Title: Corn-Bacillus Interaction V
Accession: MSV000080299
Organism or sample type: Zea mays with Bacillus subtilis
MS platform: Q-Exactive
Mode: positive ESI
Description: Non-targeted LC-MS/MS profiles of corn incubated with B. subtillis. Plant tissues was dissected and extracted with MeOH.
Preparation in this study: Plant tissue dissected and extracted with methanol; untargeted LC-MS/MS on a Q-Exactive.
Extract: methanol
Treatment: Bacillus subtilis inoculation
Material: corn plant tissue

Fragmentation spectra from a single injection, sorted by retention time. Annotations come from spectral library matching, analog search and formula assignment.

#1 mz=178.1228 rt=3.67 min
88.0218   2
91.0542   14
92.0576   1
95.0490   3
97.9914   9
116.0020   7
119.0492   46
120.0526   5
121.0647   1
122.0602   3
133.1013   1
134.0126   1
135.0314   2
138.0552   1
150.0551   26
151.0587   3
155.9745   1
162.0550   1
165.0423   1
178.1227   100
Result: Ion formula C11H16NO+; adduct and structure open. Confidence 0.96.
Annotated peaks: 91.0542: C7H7+ (loss of C4H9NO) | 95.0490: C6H7O+ (loss of C5H9N) | 119.0492: C8H7O+ (loss of C3H9N) | 122.0602: C7H8NO+ (loss of C4H8) | 178.1227: precursor

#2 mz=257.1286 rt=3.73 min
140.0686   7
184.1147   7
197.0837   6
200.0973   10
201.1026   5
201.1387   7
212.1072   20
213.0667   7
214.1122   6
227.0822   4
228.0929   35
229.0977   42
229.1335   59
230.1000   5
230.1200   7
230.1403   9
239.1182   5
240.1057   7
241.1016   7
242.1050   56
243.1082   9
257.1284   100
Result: Ion formula C15H17N2O2+; adduct and structure open. Confidence 1.00.
Annotated peaks: 197.0837: C13H11NO+• | 201.1387: C13H17N2+ (loss of C2O2) | 212.1072: C14H14NO+ (loss of CH3NO) | 213.0667: C12H9N2O2+ (loss of C3H8) | 227.0822: C13H11N2O2+ (loss of C2H6) | 229.0977: C13H13N2O2+ (loss of C2H4) | 229.1335: C14H17N2O+ (loss of CO) | 239.1182: C15H15N2O+ (loss of H2O) | 242.1050: C14H14N2O2+• | 257.1284: precursor

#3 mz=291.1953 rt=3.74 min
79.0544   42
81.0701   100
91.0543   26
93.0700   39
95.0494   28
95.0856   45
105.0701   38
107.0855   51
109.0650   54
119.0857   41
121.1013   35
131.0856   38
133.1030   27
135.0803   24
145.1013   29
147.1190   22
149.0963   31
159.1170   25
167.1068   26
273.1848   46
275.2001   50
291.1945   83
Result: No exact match. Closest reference: 8-[3-oxo-2-[(E)-pent-2-enyl]cyclopenten-1-yl]octanoic acid, CCC=CCC1=C(CCCCCCCC(=O)O)CCC1=O ([M+H]+ 293.2111), shifted by -2.0157 (-H2). 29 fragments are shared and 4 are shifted. That gives C18H26O3 ([M+H]+). The scaffold is a hypothesis.
Annotated peaks: 79.0544: C6H7+ | 81.0701: C6H9+ | 91.0543: C7H7+ | 93.0700: C7H9+ | 95.0494: C6H7O+ | 95.0856: C7H11+ | 105.0701: C8H9+ | 107.0855: C8H11+ | 109.0650: C7H9O+ | 119.0857: C9H11+ | 131.0856: C10H11+ | 135.0803: C9H11O+ | 145.1013: C11H13+ | 149.0963: C10H13O+ | 159.1170: C12H15+ | 273.1848: C18H25O2+ (loss of H2O) | 291.1945: precursor

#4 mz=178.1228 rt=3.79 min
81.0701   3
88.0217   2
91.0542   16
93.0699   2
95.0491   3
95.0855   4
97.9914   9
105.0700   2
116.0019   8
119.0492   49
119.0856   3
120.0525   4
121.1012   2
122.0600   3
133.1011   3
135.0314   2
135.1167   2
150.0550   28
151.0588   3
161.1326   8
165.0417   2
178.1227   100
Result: Ion formula C11H16NO+; adduct and structure open. Confidence 0.96.
Annotated peaks: 81.0701: C6H9+ (loss of C5H7NO) | 91.0542: C7H7+ (loss of C4H9NO) | 95.0491: C6H7O+ (loss of C5H9N) | 95.0855: C7H11+ (loss of C4H5NO) | 105.0700: C8H9+ (loss of C3H7NO) | 119.0492: C8H7O+ (loss of C3H9N) | 119.0856: C9H11+ (loss of C2H5NO) | 122.0600: C7H8NO+ (loss of C4H8) | 178.1227: precursor

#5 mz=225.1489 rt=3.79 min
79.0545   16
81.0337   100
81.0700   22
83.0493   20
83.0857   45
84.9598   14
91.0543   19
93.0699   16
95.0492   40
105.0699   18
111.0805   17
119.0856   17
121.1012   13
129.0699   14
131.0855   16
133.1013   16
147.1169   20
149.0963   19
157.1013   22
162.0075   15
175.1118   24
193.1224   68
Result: Likely formula C13H20O3 ([M+H]+, ion C13H21O3+). Confidence 0.99.
Annotated peaks: 79.0545: C6H7+ | 81.0337: C5H5O+ | 81.0700: C6H9+ | 83.0493: C5H7O+ | 83.0857: C6H11+ | 91.0543: C7H7+ | 93.0699: C7H9+ | 95.0492: C6H7O+ | 105.0699: C8H9+ | 111.0805: C7H11O+ | 119.0856: C9H11+ | 129.0699: C10H9+ (loss of C3H12O3) | 131.0855: C10H11+ (loss of C3H10O3) | 147.1169: C11H15+ (loss of C2H6O3) | 149.0963: C10H13O+ (loss of C3H8O2) | 157.1013: C12H13+ (loss of CH8O3) | 175.1118: C12H15O+ (loss of CH6O2) | 193.1224: C12H17O2+ (loss of CH4O)
Structure candidates for C13H20O3 [M+H]+, most likely first: methyl 8-(furan-2-yl)octanoate, COC(=O)CCCCCCCc1ccco1: 35% | not listed: 65%

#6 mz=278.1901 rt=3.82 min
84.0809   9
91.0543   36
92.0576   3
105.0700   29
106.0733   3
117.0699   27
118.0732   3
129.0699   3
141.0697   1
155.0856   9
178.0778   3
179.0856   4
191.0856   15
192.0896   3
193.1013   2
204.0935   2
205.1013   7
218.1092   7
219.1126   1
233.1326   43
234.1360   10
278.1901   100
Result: Neutral formula C20H23N ([M+H]+); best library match Amitriptyline, SMILES CN(C)CCC=C1c2ccccc2CCc2ccccc21.
Annotated peaks: 84.0809: C5H10N+ | 91.0543: C7H7+ benzyl/tropylium | 105.0700: C8H9+ | 117.0699: C9H9+ | 129.0699: C10H9+ | 141.0697: C11H9+ | 155.0856: C12H11+ | 179.0856: C14H11+ (loss of C6H13N) | 191.0856: C15H11+ (loss of C5H13N) | 193.1013: C15H13+ (loss of C5H11N) | 205.1013: C16H13+ (piece *C=C1c2ccccc2CCc2ccccc21) | 218.1092: C17H14+• | 233.1326: C18H17+ (loss of C2H7N) | 278.1901: precursor

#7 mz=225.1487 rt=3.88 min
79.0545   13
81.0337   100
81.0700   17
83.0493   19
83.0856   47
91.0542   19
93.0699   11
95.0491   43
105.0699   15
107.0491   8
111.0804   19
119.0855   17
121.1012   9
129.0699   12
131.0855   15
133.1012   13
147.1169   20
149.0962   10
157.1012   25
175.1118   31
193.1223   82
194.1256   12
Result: Likely formula C13H20O3 ([M+H]+, ion C13H21O3+). Confidence 0.99.
Annotated peaks: 79.0545: C6H7+ | 81.0337: C5H5O+ | 81.0700: C6H9+ | 83.0493: C5H7O+ | 83.0856: C6H11+ | 91.0542: C7H7+ | 93.0699: C7H9+ | 95.0491: C6H7O+ | 105.0699: C8H9+ | 107.0491: C7H7O+ | 111.0804: C7H11O+ | 119.0855: C9H11+ | 129.0699: C10H9+ (loss of C3H12O3) | 131.0855: C10H11+ (loss of C3H10O3) | 147.1169: C11H15+ (loss of C2H6O3) | 149.0962: C10H13O+ (loss of C3H8O2) | 157.1012: C12H13+ (loss of CH8O3) | 175.1118: C12H15O+ (loss of CH6O2) | 193.1223: C12H17O2+ (loss of CH4O)
Structure candidates for C13H20O3 [M+H]+, most likely first: methyl 8-(furan-2-yl)octanoate, COC(=O)CCCCCCCc1ccco1: 35% | not listed: 65%

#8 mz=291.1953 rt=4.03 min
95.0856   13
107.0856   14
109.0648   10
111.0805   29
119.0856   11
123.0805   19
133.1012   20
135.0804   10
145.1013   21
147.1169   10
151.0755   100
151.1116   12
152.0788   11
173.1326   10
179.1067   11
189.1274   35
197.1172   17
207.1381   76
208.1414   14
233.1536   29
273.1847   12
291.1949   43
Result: Ion formula C18H27O3+; adduct and structure open. Confidence 0.99.
Annotated peaks: 95.0856: C7H11+ | 107.0856: C8H11+ | 109.0648: C7H9O+ | 111.0805: C7H11O+ | 119.0856: C9H11+ | 123.0805: C8H11O+ | 135.0804: C9H11O+ | 145.1013: C11H13+ | 147.1169: C11H15+ | 151.0755: C9H11O2+ | 151.1116: C10H15O+ | 173.1326: C13H17+ | 179.1067: C11H15O2+ | 189.1274: C13H17O+ | 197.1172: C11H17O3+ (loss of C7H10) | 207.1381: C13H19O2+ (loss of C5H8O) | 233.1536: C15H21O2+ (loss of C3H6O) | 273.1847: C18H25O2+ (loss of H2O) | 291.1949: precursor

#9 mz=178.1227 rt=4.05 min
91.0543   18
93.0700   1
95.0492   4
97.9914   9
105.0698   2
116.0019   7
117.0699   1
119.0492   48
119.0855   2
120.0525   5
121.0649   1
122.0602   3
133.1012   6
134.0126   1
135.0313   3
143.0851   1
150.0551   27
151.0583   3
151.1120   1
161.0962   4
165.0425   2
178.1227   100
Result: Ion formula C11H16NO+; adduct and structure open. Confidence 0.96.
Annotated peaks: 91.0543: C7H7+ (loss of C4H9NO) | 95.0492: C6H7O+ (loss of C5H9N) | 119.0492: C8H7O+ (loss of C3H9N) | 119.0855: C9H11+ (loss of C2H5NO) | 122.0602: C7H8NO+ (loss of C4H8) | 161.0962: C11H13O+ (loss of NH3) | 178.1227: precursor

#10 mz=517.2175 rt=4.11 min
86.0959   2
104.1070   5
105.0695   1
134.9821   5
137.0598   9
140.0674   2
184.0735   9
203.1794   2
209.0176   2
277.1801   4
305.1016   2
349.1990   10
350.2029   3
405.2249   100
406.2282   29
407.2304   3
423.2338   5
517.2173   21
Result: Unassigned.

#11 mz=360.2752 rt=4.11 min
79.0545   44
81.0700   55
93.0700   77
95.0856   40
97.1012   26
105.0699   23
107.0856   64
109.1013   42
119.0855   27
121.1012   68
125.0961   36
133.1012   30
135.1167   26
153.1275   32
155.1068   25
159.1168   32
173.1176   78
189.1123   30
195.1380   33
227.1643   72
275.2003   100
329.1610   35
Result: Likely formula C19H34O5 ([M+NH4]+, ion C19H38NO5+). Confidence 0.92.
Annotated peaks: 79.0545: C6H7+ | 81.0700: C6H9+ | 93.0700: C7H9+ | 95.0856: C7H11+ | 97.1012: C7H13+ | 105.0699: C8H9+ | 107.0856: C8H11+ | 109.1013: C8H13+ | 119.0855: C9H11+ | 125.0961: C8H13O+ | 135.1167: C10H15+ | 153.1275: C10H17O+ | 155.1068: C9H15O2+ | 159.1168: C12H15+ | 173.1176: C9H17O3+ | 189.1123: C9H17O4+ | 195.1380: C12H19O2+ | 227.1643: C13H23O3+ | 275.2003: C18H27O2+ (loss of CH11NO3)

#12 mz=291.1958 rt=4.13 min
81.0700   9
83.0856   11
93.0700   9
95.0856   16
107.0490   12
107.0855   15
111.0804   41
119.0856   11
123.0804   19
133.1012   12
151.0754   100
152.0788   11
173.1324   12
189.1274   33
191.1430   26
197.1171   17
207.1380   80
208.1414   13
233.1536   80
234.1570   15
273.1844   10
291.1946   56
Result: Ion formula C18H27O3+; adduct and structure open. Confidence 0.99.
Annotated peaks: 81.0700: C6H9+ | 83.0856: C6H11+ | 93.0700: C7H9+ | 95.0856: C7H11+ | 107.0490: C7H7O+ | 107.0855: C8H11+ | 111.0804: C7H11O+ | 119.0856: C9H11+ | 123.0804: C8H11O+ | 151.0754: C9H11O2+ | 173.1324: C13H17+ | 189.1274: C13H17O+ | 191.1430: C13H19O+ | 197.1171: C11H17O3+ (loss of C7H10) | 207.1380: C13H19O2+ (loss of C5H8O) | 233.1536: C15H21O2+ (loss of C3H6O) | 273.1844: C18H25O2+ (loss of H2O) | 291.1946: precursor

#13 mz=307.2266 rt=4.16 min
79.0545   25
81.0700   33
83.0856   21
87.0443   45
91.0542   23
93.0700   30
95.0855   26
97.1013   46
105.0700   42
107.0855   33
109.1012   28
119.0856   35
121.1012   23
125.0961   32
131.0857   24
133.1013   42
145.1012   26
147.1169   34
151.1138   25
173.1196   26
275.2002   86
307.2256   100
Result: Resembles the [M+H-2H2O]+ spectrum of FA 18:2;O3 (m/z 293.2111); the precursor differs by +CH2. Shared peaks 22, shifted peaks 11. That gives C19H31O3+. The formula is firmer than the structure.
Annotated peaks: 79.0545: C6H7+ | 81.0700: C6H9+ | 83.0856: C6H11+ | 91.0542: C7H7+ | 93.0700: C7H9+ | 95.0855: C7H11+ | 97.1013: C7H13+ | 105.0700: C8H9+ | 107.0855: C8H11+ | 109.1012: C8H13+ | 119.0856: C9H11+ | 125.0961: C8H13O+ | 131.0857: C10H11+ | 145.1012: C11H13+ | 147.1169: C11H15+ | 275.2002: C18H27O2+ (loss of CH4O) | 307.2256: precursor

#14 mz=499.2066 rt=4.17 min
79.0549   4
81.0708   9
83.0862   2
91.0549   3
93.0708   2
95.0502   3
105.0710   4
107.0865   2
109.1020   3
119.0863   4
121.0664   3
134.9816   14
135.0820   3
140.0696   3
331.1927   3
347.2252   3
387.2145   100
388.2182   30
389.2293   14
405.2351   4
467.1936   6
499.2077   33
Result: Unknown.

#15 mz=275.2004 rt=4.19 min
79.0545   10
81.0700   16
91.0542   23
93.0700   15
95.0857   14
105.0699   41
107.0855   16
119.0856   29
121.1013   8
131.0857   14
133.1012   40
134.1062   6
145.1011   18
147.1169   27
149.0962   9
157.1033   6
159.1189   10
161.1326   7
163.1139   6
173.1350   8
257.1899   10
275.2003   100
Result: Ion formula C18H27O2+; adduct and structure open. Class: Fatty Acyls. Confidence 1.00.
Annotated peaks: 79.0545: C6H7+ | 81.0700: C6H9+ | 91.0542: C7H7+ | 93.0700: C7H9+ | 95.0857: C7H11+ | 105.0699: C8H9+ | 107.0855: C8H11+ | 119.0856: C9H11+ | 131.0857: C10H11+ | 145.1011: C11H13+ | 147.1169: C11H15+ | 149.0962: C10H13O+ | 161.1326: C12H17+ | 257.1899: C18H25O+ (loss of H2O) | 275.2003: precursor

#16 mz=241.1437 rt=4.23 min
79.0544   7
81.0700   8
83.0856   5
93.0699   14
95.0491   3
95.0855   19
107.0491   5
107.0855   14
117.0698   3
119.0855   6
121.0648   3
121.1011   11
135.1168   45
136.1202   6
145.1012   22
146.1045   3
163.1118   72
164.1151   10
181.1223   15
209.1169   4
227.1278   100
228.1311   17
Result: Likely formula C13H20O4 ([M+H]+, ion C13H21O4+). Confidence 0.99.
Annotated peaks: 79.0544: C6H7+ | 81.0700: C6H9+ | 83.0856: C6H11+ | 93.0699: C7H9+ | 95.0855: C7H11+ | 107.0491: C7H7O+ | 107.0855: C8H11+ | 119.0855: C9H11+ | 135.1168: C10H15+ | 145.1012: C11H13+ (loss of C2H8O4) | 163.1118: C11H15O+ (loss of C2H6O3) | 181.1223: C11H17O2+ (loss of C2H4O2) | 227.1278: C12H19O4+ (loss of CH2)

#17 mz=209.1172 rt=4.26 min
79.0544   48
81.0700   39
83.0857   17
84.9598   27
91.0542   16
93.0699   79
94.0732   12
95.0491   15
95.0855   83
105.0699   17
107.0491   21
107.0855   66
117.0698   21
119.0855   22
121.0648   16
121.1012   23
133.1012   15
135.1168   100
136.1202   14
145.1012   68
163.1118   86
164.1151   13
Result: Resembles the [M+H]+ spectrum of Dihydroactinidiolide (CC1(C)CCCC2(C)OC(=O)C=C12, m/z 181.1223); the precursor differs by +CO. 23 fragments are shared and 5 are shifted. Likely C12H16O3, observed as [M+H]+. The link is tentative.
Annotated peaks: 79.0544: C6H7+ | 81.0700: C6H9+ | 91.0542: C7H7+ | 93.0699: C7H9+ | 95.0491: C6H7O+ | 95.0855: C7H11+ | 105.0699: C8H9+ | 107.0491: C7H7O+ | 107.0855: C8H11+ | 117.0698: C9H9+ (loss of C3H8O3) | 119.0855: C9H11+ (loss of C3H6O3) | 121.0648: C8H9O+ (loss of C4H8O2) | 135.1168: C10H15+ (loss of C2H2O3) | 145.1012: C11H13+ (loss of CH2O2 + H2O) | 163.1118: C11H15O+ (loss of CH2O2)

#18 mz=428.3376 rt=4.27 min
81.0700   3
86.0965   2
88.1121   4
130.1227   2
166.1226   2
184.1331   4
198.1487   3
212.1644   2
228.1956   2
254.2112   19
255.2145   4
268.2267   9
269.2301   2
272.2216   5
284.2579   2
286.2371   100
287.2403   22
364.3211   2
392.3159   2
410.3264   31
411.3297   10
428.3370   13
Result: Ion formula probably C24H46NO5+. Confidence 0.51.
Annotated peaks: 254.2112: C15H28NO2+ | 268.2267: C16H30NO2+ | 272.2216: C15H30NO3+ | 286.2371: C16H32NO3+ | 410.3264: C24H44NO4+ (loss of H2O) | 428.3370: precursor

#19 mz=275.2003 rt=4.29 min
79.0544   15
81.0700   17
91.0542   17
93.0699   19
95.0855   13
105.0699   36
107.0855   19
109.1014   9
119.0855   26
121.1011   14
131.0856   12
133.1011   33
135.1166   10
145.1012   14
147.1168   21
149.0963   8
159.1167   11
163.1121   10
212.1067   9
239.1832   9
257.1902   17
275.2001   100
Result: Ion formula C18H27O2+; adduct and structure open. Class: Fatty Acyls. Confidence 1.00.
Annotated peaks: 79.0544: C6H7+ | 81.0700: C6H9+ | 91.0542: C7H7+ | 93.0699: C7H9+ | 95.0855: C7H11+ | 105.0699: C8H9+ | 107.0855: C8H11+ | 109.1014: C8H13+ | 119.0855: C9H11+ | 131.0856: C10H11+ | 135.1166: C10H15+ | 145.1012: C11H13+ | 147.1168: C11H15+ | 149.0963: C10H13O+ | 159.1167: C12H15+ | 163.1121: C11H15O+ | 257.1902: C18H25O+ (loss of H2O) | 275.2001: precursor

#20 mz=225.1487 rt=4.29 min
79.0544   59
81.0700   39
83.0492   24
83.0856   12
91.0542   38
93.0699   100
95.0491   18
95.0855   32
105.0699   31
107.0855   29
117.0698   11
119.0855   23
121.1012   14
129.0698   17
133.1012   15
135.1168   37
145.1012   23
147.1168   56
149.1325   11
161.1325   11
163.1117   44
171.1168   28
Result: Ion formula C13H21O3+; adduct and structure open. Confidence 0.99.
Annotated peaks: 79.0544: C6H7+ | 81.0700: C6H9+ | 83.0492: C5H7O+ | 83.0856: C6H11+ | 91.0542: C7H7+ | 93.0699: C7H9+ | 95.0491: C6H7O+ | 95.0855: C7H11+ | 105.0699: C8H9+ | 107.0855: C8H11+ | 117.0698: C9H9+ | 119.0855: C9H11+ | 129.0698: C10H9+ (loss of C3H12O3) | 135.1168: C10H15+ (loss of C3H6O3) | 145.1012: C11H13+ (loss of C2H8O3) | 147.1168: C11H15+ (loss of C2H6O3) | 149.1325: C11H17+ (loss of C2H4O3) | 161.1325: C12H17+ (loss of CH2O2 + H2O) | 163.1117: C11H15O+ (loss of C2H6O2) | 171.1168: C13H15+ (loss of 3 H2O)

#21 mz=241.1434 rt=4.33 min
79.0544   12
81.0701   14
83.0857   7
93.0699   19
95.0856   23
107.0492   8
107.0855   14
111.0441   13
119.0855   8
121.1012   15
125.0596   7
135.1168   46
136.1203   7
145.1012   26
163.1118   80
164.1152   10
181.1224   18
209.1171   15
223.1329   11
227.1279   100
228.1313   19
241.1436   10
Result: Likely formula C13H20O4 ([M+H]+, ion C13H21O4+). Confidence 0.98.
Annotated peaks: 79.0544: C6H7+ | 81.0701: C6H9+ | 83.0857: C6H11+ | 93.0699: C7H9+ | 95.0856: C7H11+ | 107.0492: C7H7O+ | 107.0855: C8H11+ | 111.0441: C6H7O2+ | 119.0855: C9H11+ | 125.0596: C7H9O2+ | 135.1168: C10H15+ | 145.1012: C11H13+ (loss of C2H8O4) | 163.1118: C11H15O+ (loss of C2H6O3) | 181.1224: C11H17O2+ (loss of C2H4O2) | 209.1171: C12H17O3+ (loss of CH4O) | 223.1329: C13H19O3+ (loss of H2O) | 227.1279: C12H19O4+ (loss of CH2) | 241.1436: precursor

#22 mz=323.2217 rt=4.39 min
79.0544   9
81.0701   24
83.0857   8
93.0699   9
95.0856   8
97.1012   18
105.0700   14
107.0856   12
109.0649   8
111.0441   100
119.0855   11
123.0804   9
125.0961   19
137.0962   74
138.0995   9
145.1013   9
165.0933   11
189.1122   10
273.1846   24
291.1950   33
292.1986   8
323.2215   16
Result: Ion formula C19H31O4+; adduct and structure open. Confidence 0.98.
Annotated peaks: 79.0544: C6H7+ | 81.0701: C6H9+ | 83.0857: C6H11+ | 93.0699: C7H9+ | 95.0856: C7H11+ | 97.1012: C7H13+ | 105.0700: C8H9+ | 107.0856: C8H11+ | 109.0649: C7H9O+ | 111.0441: C6H7O2+ | 119.0855: C9H11+ | 123.0804: C8H11O+ | 125.0961: C8H13O+ | 137.0962: C9H13O+ | 145.1013: C11H13+ | 189.1122: C9H17O4+ | 273.1846: C18H25O2+ (loss of CH6O2) | 291.1950: C18H27O3+ (loss of CH4O) | 323.2215: precursor

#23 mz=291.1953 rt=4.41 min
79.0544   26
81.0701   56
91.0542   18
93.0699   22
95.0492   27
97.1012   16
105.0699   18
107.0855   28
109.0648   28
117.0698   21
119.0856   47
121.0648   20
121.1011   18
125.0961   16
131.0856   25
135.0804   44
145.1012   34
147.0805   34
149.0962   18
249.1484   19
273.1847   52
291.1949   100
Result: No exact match. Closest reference: FA 18:2;O3 ([M+H-2H2O]+ 293.2111), shifted by -2.0157 (-H2). (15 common, 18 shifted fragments) That gives C18H27O3+. The scaffold is a hypothesis. Co-elutes with 22, which gives this ion as a fragment: possibly formed in the source.
Annotated peaks: 79.0544: C6H7+ | 81.0701: C6H9+ | 91.0542: C7H7+ | 93.0699: C7H9+ | 95.0492: C6H7O+ | 97.1012: C7H13+ | 105.0699: C8H9+ | 107.0855: C8H11+ | 109.0648: C7H9O+ | 117.0698: C9H9+ | 119.0856: C9H11+ | 121.0648: C8H9O+ | 125.0961: C8H13O+ | 131.0856: C10H11+ | 135.0804: C9H11O+ | 145.1012: C11H13+ | 147.0805: C10H11O+ | 149.0962: C10H13O+ | 273.1847: C18H25O2+ (loss of H2O) | 291.1949: precursor

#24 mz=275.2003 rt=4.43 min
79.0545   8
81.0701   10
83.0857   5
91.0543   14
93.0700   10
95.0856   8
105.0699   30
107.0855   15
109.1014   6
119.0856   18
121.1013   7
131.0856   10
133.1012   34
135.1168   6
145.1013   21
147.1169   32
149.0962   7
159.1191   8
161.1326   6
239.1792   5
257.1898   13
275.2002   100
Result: Ion formula C18H27O2+; adduct and structure open. Class: Fatty Acyls. Confidence 1.00.
Annotated peaks: 79.0545: C6H7+ | 81.0701: C6H9+ | 83.0857: C6H11+ | 91.0543: C7H7+ | 93.0700: C7H9+ | 95.0856: C7H11+ | 105.0699: C8H9+ | 107.0855: C8H11+ | 109.1014: C8H13+ | 119.0856: C9H11+ | 131.0856: C10H11+ | 135.1168: C10H15+ | 145.1013: C11H13+ | 147.1169: C11H15+ | 149.0962: C10H13O+ | 161.1326: C12H17+ | 239.1792: C18H23+ (loss of 2 H2O) | 257.1898: C18H25O+ (loss of H2O) | 275.2002: precursor

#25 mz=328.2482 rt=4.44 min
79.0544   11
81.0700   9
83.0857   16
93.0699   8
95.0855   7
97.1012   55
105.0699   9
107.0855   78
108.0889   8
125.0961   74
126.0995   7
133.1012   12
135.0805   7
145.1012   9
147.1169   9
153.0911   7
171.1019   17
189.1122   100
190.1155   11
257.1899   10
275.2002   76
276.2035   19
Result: Likely formula C18H30O4 ([M+NH4]+, ion C18H34NO4+). Confidence 0.96.
Annotated peaks: 79.0544: C6H7+ | 81.0700: C6H9+ | 83.0857: C6H11+ | 93.0699: C7H9+ | 95.0855: C7H11+ | 97.1012: C7H13+ | 105.0699: C8H9+ | 107.0855: C8H11+ | 125.0961: C8H13O+ | 135.0805: C9H11O+ | 145.1012: C11H13+ | 147.1169: C11H15+ | 153.0911: C9H13O2+ | 171.1019: C9H15O3+ | 189.1122: C9H17O4+ | 257.1899: C18H25O+ (loss of H9NO3) | 275.2002: C18H27O2+ (loss of 2 H2O + NH3)
